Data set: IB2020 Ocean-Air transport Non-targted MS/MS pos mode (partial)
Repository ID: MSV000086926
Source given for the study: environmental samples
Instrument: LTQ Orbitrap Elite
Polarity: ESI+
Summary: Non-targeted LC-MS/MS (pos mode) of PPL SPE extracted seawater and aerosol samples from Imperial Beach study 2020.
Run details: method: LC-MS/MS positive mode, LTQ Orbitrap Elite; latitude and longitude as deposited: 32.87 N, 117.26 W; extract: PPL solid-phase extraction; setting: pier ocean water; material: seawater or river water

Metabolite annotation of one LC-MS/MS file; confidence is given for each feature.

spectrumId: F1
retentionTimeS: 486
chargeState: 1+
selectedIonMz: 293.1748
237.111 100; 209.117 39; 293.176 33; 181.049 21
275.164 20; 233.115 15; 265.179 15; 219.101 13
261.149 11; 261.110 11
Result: Likely formula C17H24O4 ([M+H]+, ion C17H25O4+). Confidence 0.77.
Fragment ions: m/z 181.049 C9H9O4+; m/z 209.117 C12H17O3+ (loss of C5H8O); m/z 219.101 C13H15O3+ (loss of C4H10O); m/z 233.115 C14H17O3+ (loss of C3H8O); m/z 237.111 C13H17O4+ (loss of C4H8); m/z 265.179 C16H25O3+ (loss of CO); m/z 275.164 C17H23O3+ (loss of H2O); m/z 293.176 C17H25O4+ precursor

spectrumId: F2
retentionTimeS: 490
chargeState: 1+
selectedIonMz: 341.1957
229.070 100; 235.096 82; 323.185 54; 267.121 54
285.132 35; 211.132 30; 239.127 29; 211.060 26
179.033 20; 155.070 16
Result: Likely formula C18H28O6 ([M+H]+, ion C18H29O6+). Confidence 0.71.
Fragment ions: m/z 155.070 C8H11O3+; m/z 179.033 C9H7O4+; m/z 211.060 C10H11O5+; m/z 211.132 C12H19O3+; m/z 229.070 C10H13O6+; m/z 239.127 C13H19O4+; m/z 267.121 C14H19O5+ (loss of C4H10O); m/z 285.132 C14H21O6+ (loss of C4H8); m/z 323.185 C18H27O5+ (loss of H2O)

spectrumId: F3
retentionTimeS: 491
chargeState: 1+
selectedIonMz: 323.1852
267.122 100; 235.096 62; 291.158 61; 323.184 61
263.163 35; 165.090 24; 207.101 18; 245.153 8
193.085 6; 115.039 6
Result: Ion formula C18H27O5+; adduct and structure open. Confidence 0.98.
Fragment ions: m/z 115.039 C5H7O3+; m/z 165.090 C10H13O2+; m/z 193.085 C11H13O3+; m/z 207.101 C12H15O3+; m/z 235.096 C13H15O4+ (loss of C5H12O); m/z 245.153 C16H21O2+ (loss of C2H6O3); m/z 263.163 C16H23O3+ (loss of C2H4O2); m/z 267.122 C14H19O5+ (loss of C4H8); m/z 291.158 C17H23O4+ (loss of CH4O); m/z 323.184 C18H27O5+ precursor
